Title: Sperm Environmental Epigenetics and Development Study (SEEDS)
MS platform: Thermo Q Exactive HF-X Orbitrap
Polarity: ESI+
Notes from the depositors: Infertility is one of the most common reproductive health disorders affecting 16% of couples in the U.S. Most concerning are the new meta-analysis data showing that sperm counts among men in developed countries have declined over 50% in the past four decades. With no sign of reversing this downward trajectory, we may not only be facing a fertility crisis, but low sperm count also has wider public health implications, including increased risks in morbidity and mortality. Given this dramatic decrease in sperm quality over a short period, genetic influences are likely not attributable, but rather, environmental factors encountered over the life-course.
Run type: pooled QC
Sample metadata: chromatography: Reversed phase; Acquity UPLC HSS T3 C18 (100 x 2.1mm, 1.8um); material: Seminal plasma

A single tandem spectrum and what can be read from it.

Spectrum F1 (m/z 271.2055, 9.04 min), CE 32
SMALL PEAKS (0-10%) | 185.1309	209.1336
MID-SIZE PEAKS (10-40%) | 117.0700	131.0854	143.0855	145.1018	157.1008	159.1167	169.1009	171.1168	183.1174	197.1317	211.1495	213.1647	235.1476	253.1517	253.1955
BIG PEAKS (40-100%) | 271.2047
The ion is C19H27O+.
Fragment ions: m/z 117.0700 C9H9+; m/z 131.0854 C10H11+; m/z 143.0855 C11H11+; m/z 145.1018 C11H13+; m/z 157.1008 C12H13+; m/z 159.1167 C12H15+; m/z 169.1009 C13H13+; m/z 171.1168 C13H15+; m/z 183.1174 C14H15+ (C5H12O lost); m/z 197.1317 C15H17+ (C4H10O lost); m/z 209.1336 C16H17+ (C3H10O lost); m/z 213.1647 C16H21+ (C3H6O lost); m/z 253.1955 C19H25+ (H2O lost); m/z 271.2047 C19H27O+ (precursor)
